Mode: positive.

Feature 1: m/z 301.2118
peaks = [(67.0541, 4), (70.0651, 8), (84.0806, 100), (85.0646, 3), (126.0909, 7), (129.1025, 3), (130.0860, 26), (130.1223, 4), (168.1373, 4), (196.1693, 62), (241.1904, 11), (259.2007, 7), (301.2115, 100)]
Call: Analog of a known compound (CCC=CCCCNCCCCC(NC(C)=O)C(=O)O); mass difference +15.9949, +O. Formula C15H28N2O4, [M+H]+. Treat the relationship as a lead only. Eluted at 3.9 min.
Annotated peaks: 84.0806 = C5H10N+; 126.0909 = C7H12NO+; 129.1025 = C6H13N2O+; 130.0860 = C6H12NO2+; 130.1223 = C7H16NO+; 196.1693 = C12H22NO+; 241.1904 = C13H25N2O2+; 259.2007 = C13H27N2O3+; 301.2115 = C15H29N2O4+ precursor

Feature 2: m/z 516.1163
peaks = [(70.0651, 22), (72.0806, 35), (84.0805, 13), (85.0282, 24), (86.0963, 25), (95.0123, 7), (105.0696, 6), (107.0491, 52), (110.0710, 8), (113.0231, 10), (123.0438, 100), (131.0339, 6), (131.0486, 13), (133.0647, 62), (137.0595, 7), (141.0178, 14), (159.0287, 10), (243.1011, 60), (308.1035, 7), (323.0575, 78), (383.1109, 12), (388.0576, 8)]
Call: Composition C21H26NO12S+; not identified further. Eluted at 3.9 min.
Annotated peaks: 85.0282 = C4H5O2+; 95.0123 = C5H3O2+; 105.0696 = C8H9+; 107.0491 = C7H7O+; 113.0231 = C5H5O3+; 123.0438 = C7H7O2+; 131.0339 = C5H7O4+; 131.0486 = C9H7O+; 133.0647 = C9H9O+; 137.0595 = C8H9O2+; 141.0178 = C6H5O4+; 159.0287 = C6H7O5+; 243.1011 = C15H15O3+; 323.0575 = C15H15O6S+

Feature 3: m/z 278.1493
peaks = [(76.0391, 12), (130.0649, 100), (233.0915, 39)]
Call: Likely formula C14H16N2O3 ([M+NH4]+, ion C14H20N3O3+). Eluted at 4.0 min.
Annotated peaks: 76.0391 = C2H6NO2+; 130.0649 = C9H8N+; 233.0915 = C12H13N2O3+

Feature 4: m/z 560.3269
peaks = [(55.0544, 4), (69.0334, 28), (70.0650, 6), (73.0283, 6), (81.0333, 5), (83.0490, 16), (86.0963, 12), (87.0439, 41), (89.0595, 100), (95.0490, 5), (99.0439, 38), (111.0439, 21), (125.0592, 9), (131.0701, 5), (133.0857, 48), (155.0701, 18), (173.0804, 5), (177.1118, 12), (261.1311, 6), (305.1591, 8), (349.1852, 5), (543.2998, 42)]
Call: Likely formula C24H46O13 ([M+NH4]+, ion C24H50NO13+). Eluted at 4.1 min.
Annotated peaks: 55.0544 = C4H7+; 69.0334 = C4H5O+; 73.0283 = C3H5O2+; 81.0333 = C5H5O+; 83.0490 = C5H7O+; 87.0439 = C4H7O2+; 89.0595 = C4H9O2+; 95.0490 = C6H7O+; 99.0439 = C5H7O2+; 111.0439 = C6H7O2+; 125.0592 = C7H9O2+; 131.0701 = C6H11O3+; 133.0857 = C6H13O3+; 155.0701 = C8H11O3+; 173.0804 = C8H13O4+; 177.1118 = C8H17O4+; 305.1591 = C14H25O7+; 543.2998 = C24H47O13+

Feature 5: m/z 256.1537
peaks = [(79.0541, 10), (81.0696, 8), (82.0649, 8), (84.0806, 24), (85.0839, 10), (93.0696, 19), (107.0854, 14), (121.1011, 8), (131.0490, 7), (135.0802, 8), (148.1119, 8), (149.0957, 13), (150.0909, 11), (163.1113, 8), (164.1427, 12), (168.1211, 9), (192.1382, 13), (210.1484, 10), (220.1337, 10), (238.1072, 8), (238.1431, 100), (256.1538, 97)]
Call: Likely formula C13H21NO4 ([M+H]+, ion C13H22NO4+). Eluted at 4.1 min.
Annotated peaks: 79.0541 = C6H7+; 81.0696 = C6H9+; 82.0649 = C5H8N+; 84.0806 = C5H10N+; 93.0696 = C7H9+; 107.0854 = C8H11+; 121.1011 = C9H13+; 131.0490 = C9H7O+; 135.0802 = C9H11O+; 148.1119 = C10H14N+; 149.0957 = C10H13O+; 150.0909 = C9H12NO+; 163.1113 = C11H15O+; 164.1427 = C11H18N+; 192.1382 = C12H18NO+; 210.1484 = C12H20NO2+; 220.1337 = C13H18NO2+; 238.1431 = C13H20NO3+; 256.1538 = C13H22NO4+ precursor

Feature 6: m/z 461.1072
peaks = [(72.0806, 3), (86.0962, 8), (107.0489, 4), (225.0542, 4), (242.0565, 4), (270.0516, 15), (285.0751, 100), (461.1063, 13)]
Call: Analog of 6-[5,7-dihydroxy-2-(4-hydroxy-3-methoxyphenyl)-4-oxochromen-3-yl]oxy-3,4,5-trihydroxyoxane-2-carboxylic acid (COc1cc(-c2oc3cc(O)cc(O)c3c(=O)c2OC2OC(C(=O)O)C(O)C(O)C2O)ccc1O); mass difference -31.9898, -O2. That gives C22H20O11 ([M+H]+). Treat the relationship as a lead only. Eluted at 4.2 min.
Annotated peaks: 225.0542 = C14H9O3+; 270.0516 = C15H10O5+•; 285.0751 = C16H13O5+; 461.1063 = C22H21O11+ precursor

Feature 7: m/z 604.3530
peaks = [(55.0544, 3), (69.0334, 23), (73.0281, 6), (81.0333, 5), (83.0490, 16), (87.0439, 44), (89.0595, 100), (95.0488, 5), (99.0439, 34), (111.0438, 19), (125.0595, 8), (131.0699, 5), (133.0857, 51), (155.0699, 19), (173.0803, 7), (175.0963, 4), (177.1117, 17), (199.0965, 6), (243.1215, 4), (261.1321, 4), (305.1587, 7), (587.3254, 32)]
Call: Likely formula C26H50O14 ([M+NH4]+, ion C26H54NO14+). Eluted at 4.2 min.
Annotated peaks: 69.0334 = C4H5O+; 73.0281 = C3H5O2+; 81.0333 = C5H5O+; 83.0490 = C5H7O+; 87.0439 = C4H7O2+; 89.0595 = C4H9O2+; 95.0488 = C6H7O+; 99.0439 = C5H7O2+; 111.0438 = C6H7O2+; 125.0595 = C7H9O2+; 131.0699 = C6H11O3+; 133.0857 = C6H13O3+; 155.0699 = C8H11O3+; 173.0803 = C8H13O4+; 177.1117 = C8H17O4+; 199.0965 = C10H15O4+; 261.1321 = C12H21O6+; 305.1587 = C14H25O7+; 587.3254 = C26H51O14+

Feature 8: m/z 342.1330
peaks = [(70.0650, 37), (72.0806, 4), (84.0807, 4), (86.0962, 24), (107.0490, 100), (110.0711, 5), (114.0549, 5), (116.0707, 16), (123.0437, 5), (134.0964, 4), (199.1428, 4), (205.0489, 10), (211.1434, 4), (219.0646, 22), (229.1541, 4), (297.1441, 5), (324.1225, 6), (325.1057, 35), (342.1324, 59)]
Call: Tentative composition C19H20NO5+. Eluted at 4.2 min.
Annotated peaks: 70.0650 = C4H8N+; 86.0962 = C5H12N+; 107.0490 = C7H7O+; 114.0549 = C5H8NO2+; 116.0707 = C5H10NO2+; 123.0437 = C7H7O2+; 134.0964 = C9H12N+; 205.0489 = C11H9O4+; 219.0646 = C12H11O4+; 324.1225 = C19H18NO4+; 325.1057 = C19H17O5+; 342.1324 = C19H20NO5+ precursor

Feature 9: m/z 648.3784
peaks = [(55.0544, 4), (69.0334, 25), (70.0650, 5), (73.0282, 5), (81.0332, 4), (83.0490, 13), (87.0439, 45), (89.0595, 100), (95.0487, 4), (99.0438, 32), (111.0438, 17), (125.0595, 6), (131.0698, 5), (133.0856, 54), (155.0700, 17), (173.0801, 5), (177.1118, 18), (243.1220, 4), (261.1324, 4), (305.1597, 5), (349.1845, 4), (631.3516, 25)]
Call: Likely formula C28H54O15 ([M+NH4]+, ion C28H58NO15+). Eluted at 4.3 min.
Candidates for C28H54O15 [M+NH4]+, with the chance of each: 14% OCCOCCOCCOCCOCCOCCOC1COC2C(OCCOCCOCCOCCOCCO)COC12 (in silico); 86% none of these
Annotated peaks: 55.0544 = C4H7+; 69.0334 = C4H5O+; 73.0282 = C3H5O2+; 83.0490 = C5H7O+; 87.0439 = C4H7O2+; 89.0595 = C4H9O2+; 95.0487 = C6H7O+; 99.0438 = C5H7O2+; 111.0438 = C6H7O2+; 125.0595 = C7H9O2+; 131.0698 = C6H11O3+; 133.0856 = C6H13O3+; 155.0700 = C8H11O3+; 173.0801 = C8H13O4+; 177.1118 = C8H17O4+; 243.1220 = C12H19O5+; 261.1324 = C12H21O6+; 305.1597 = C14H25O7+; 349.1845 = C16H29O8+; 631.3516 = C28H55O15+

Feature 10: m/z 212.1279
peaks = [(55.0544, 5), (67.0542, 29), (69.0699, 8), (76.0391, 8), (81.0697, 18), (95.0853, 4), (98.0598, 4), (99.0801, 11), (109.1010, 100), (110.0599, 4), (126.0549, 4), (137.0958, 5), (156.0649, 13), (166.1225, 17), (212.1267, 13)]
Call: Composition C11H18NO3+; not identified further. Eluted at 4.3 min.
Annotated peaks: 55.0544 = C4H7+; 67.0542 = C5H7+; 69.0699 = C5H9+; 76.0391 = C2H6NO2+; 81.0697 = C6H9+; 95.0853 = C7H11+; 98.0598 = C5H8NO+; 99.0801 = C6H11O+; 109.1010 = C8H13+; 110.0599 = C6H8NO+; 137.0958 = C9H13O+; 156.0649 = C7H10NO3+; 166.1225 = C10H16NO+; 212.1267 = C11H18NO3+ precursor

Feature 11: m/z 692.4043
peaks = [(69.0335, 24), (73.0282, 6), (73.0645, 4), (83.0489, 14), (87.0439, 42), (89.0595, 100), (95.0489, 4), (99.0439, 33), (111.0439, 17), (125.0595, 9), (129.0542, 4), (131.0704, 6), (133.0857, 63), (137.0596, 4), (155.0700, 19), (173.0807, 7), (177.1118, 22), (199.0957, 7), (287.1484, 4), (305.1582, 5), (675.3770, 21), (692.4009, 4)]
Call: Likely formula C30H58O16 ([M+NH4]+, ion C30H62NO16+). Eluted at 4.4 min.
Annotated peaks: 69.0335 = C4H5O+; 73.0282 = C3H5O2+; 73.0645 = C4H9O+; 83.0489 = C5H7O+; 87.0439 = C4H7O2+; 89.0595 = C4H9O2+; 95.0489 = C6H7O+; 99.0439 = C5H7O2+; 111.0439 = C6H7O2+; 125.0595 = C7H9O2+; 129.0542 = C6H9O3+; 131.0704 = C6H11O3+; 133.0857 = C6H13O3+; 137.0596 = C8H9O2+; 155.0700 = C8H11O3+; 173.0807 = C8H13O4+; 177.1118 = C8H17O4+; 199.0957 = C10H15O4+; 287.1484 = C14H23O6+; 305.1582 = C14H25O7+; 675.3770 = C30H59O16+; 692.4009 = C30H62NO16+ precursor

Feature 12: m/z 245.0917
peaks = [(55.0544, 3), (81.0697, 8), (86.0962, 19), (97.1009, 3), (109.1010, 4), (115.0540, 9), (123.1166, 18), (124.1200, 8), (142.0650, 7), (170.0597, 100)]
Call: Likely formula C13H12N2O3 ([M+H]+, ion C13H13N2O3+). Eluted at 4.4 min.
Candidates for C13H12N2O3 [M+H]+, with the chance of each: 14% 2-[3-(1H-indol-2-yl)prop-2-enoylamino]acetic acid, O=C(O)CNC(=O)C=Cc1cc2ccccc2[nH]1; 11% Indolyl-3-acryloylglycine, O=C(O)CNC(=O)C=Cc1c[nH]c2ccccc12; 75% none of these
Annotated peaks: 81.0697 = C6H9+; 115.0540 = C9H7+; 142.0650 = C10H8N+; 170.0597 = C11H8NO+

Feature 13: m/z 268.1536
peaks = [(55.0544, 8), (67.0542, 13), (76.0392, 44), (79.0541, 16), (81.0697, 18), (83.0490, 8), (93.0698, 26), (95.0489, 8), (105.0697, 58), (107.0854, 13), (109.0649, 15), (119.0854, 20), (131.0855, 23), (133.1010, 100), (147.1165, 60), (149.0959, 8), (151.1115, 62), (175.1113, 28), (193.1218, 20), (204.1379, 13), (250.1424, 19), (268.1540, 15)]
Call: Likely formula C14H21NO4 ([M+H]+, ion C14H22NO4+). Eluted at 4.4 min.
Candidates for C14H21NO4 [M+H]+, with the chance of each: 20% CCC=CCC1C(=O)CCC1CC(=O)NCC(=O)O (in silico); 80% none of these
Annotated peaks: 55.0544 = C4H7+; 67.0542 = C5H7+; 76.0392 = C2H6NO2+; 79.0541 = C6H7+; 81.0697 = C6H9+; 83.0490 = C5H7O+; 93.0698 = C7H9+; 95.0489 = C6H7O+; 105.0697 = C8H9+; 107.0854 = C8H11+; 109.0649 = C7H9O+; 119.0854 = C9H11+; 131.0855 = C10H11+; 133.1010 = C10H13+; 147.1165 = C11H15+; 149.0959 = C10H13O+; 151.1115 = C10H15O+; 175.1113 = C12H15O+; 193.1218 = C12H17O2+; 204.1379 = C13H18NO+; 250.1424 = C14H20NO3+; 268.1540 = C14H22NO4+ precursor

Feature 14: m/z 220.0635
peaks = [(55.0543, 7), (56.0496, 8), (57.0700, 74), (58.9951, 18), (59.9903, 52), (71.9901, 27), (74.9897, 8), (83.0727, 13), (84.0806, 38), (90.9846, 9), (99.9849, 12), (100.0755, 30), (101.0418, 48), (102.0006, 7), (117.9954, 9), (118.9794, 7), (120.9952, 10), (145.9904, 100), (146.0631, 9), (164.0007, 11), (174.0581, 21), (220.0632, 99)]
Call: Likely formula C8H13NO4S ([M+H]+, ion C8H14NO4S+). Eluted at 4.4 min.
Annotated peaks: 55.0543 = C4H7+; 56.0496 = C3H6N+; 57.0700 = C4H9+; 58.9951 = C2H3S+; 59.9903 = CH2NS+; 71.9901 = C2H2NS+; 74.9897 = C2H3OS+; 84.0806 = C5H10N+; 90.9846 = C2H3O2S+; 99.9849 = C3H2NOS+; 100.0755 = C5H10NO+; 101.0418 = C5H9S+; 102.0006 = C3H4NOS+; 117.9954 = C3H4NO2S+; 118.9794 = C3H3O3S+; 120.9952 = C3H5O3S+; 145.9904 = C4H4NO3S+; 146.0631 = C6H12NOS+; 164.0007 = C4H6NO4S+; 174.0581 = C7H12NO2S+; 220.0632 = C8H14NO4S+ precursor

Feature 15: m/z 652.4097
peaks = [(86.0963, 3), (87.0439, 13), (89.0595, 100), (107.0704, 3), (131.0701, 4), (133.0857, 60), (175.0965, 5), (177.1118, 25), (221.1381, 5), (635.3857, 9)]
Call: Tentative: HO-PEG14-OH (C28H58O15, [M+NH4]+), OCCOCCOCCOCCOCCOCCOCCOCCOCCOCCOCCOCCOCCOCCO, or a close isomer. Eluted at 4.4 min.
Annotated peaks: 87.0439 = C4H7O2+; 89.0595 = C4H9O2+; 131.0701 = C6H11O3+; 133.0857 = C6H13O3+; 175.0965 = C8H15O4+; 177.1118 = C8H17O4+; 221.1381 = C10H21O5+; 635.3857 = C28H59O15+

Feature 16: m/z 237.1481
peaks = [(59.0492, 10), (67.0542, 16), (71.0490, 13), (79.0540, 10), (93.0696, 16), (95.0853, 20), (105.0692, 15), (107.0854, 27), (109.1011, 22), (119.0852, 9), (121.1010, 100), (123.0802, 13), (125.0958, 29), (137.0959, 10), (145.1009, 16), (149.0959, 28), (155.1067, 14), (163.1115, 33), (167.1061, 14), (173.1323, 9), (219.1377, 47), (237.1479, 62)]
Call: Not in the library, but it fragments like FA 18:4;O offset by -56.0626 = -C4H8. That gives C14H20O3 ([M+H]+). The link is tentative. Eluted at 4.5 min.
Annotated peaks: 67.0542 = C5H7+; 71.0490 = C4H7O+; 79.0540 = C6H7+; 93.0696 = C7H9+; 95.0853 = C7H11+; 105.0692 = C8H9+; 107.0854 = C8H11+; 109.1011 = C8H13+; 119.0852 = C9H11+; 121.1010 = C9H13+; 123.0802 = C8H11O+; 125.0958 = C8H13O+; 137.0959 = C9H13O+; 145.1009 = C11H13+; 149.0959 = C10H13O+; 155.1067 = C9H15O2+; 163.1115 = C11H15O+; 173.1323 = C13H17+; 219.1377 = C14H19O2+; 237.1479 = C14H21O3+ precursor

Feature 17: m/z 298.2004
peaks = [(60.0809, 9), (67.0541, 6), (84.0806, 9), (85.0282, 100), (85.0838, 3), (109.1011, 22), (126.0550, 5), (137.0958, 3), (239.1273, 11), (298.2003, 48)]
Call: Lipid: CAR 9:2 (C16H27NO4, [M+H]+). Eluted at 4.7 min.
Annotated peaks: 60.0809 = C3H10N+; 67.0541 = C5H7+; 84.0806 = C5H10N+; 85.0282 = C4H5O2+; 109.1011 = C8H13+; 126.0550 = C6H8NO2+; 239.1273 = C13H19O4+; 298.2003 = C16H28NO4+ precursor

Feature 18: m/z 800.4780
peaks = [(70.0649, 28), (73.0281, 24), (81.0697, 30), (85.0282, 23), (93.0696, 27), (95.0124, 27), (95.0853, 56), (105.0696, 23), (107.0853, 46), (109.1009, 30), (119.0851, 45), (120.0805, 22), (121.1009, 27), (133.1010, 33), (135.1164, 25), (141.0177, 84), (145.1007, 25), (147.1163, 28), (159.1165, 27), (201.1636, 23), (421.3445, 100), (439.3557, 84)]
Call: Composition C41H70NO14+; not identified further. Eluted at 5.0 min.
Annotated peaks: 73.0281 = C3H5O2+; 81.0697 = C6H9+; 85.0282 = C4H5O2+; 93.0696 = C7H9+; 95.0124 = C5H3O2+; 95.0853 = C7H11+; 105.0696 = C8H9+; 107.0853 = C8H11+; 109.1009 = C8H13+; 119.0851 = C9H11+; 121.1009 = C9H13+; 133.1010 = C10H13+; 135.1164 = C10H15+; 141.0177 = C6H5O4+; 145.1007 = C11H13+; 147.1163 = C11H15+; 159.1165 = C12H15+; 201.1636 = C15H21+; 421.3445 = C30H45O+; 439.3557 = C30H47O2+

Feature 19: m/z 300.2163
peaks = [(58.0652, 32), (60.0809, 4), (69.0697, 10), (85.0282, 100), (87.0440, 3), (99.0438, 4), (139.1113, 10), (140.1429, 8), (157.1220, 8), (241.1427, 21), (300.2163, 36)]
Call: CAR 9:1, C16H29NO4, [M+H]+; acylcarnitine by its class-specific fragments. Double-bond position and branching are not determined. Eluted at 5.0 min.
Annotated peaks: 58.0652 = C3H8N+; 60.0809 = C3H10N+; 69.0697 = C5H9+; 85.0282 = C4H5O2+; 99.0438 = C5H7O2+; 139.1113 = C9H15O+; 140.1429 = C9H18N+; 157.1220 = C9H17O2+; 241.1427 = C13H21O4+; 300.2163 = C16H30NO4+ precursor

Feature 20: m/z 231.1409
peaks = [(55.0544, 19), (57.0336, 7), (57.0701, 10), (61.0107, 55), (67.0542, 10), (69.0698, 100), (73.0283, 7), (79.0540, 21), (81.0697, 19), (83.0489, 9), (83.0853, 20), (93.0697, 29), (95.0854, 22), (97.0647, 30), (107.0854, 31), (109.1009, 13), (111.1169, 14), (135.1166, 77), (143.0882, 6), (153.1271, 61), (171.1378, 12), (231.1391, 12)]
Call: Composition C12H23O2S+; not identified further. Eluted at 5.1 min.
Annotated peaks: 55.0544 = C4H7+; 57.0336 = C3H5O+; 57.0701 = C4H9+; 61.0107 = C2H5S+; 67.0542 = C5H7+; 69.0698 = C5H9+; 73.0283 = C3H5O2+; 79.0540 = C6H7+; 81.0697 = C6H9+; 83.0489 = C5H7O+; 83.0853 = C6H11+; 93.0697 = C7H9+; 95.0854 = C7H11+; 97.0647 = C6H9O+; 107.0854 = C8H11+; 109.1009 = C8H13+; 111.1169 = C8H15+; 135.1166 = C10H15+; 143.0882 = C8H15S+; 153.1271 = C10H17O+; 171.1378 = C10H19O2+; 231.1391 = C12H23O2S+ precursor

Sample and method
Organism: Mus musculus
Instrument: Q Exactive
Genotype: heterozygous Baat knockout
Extract: 70% methanol
Material: feces
Dataset: BAAT knockout mouse metabolome
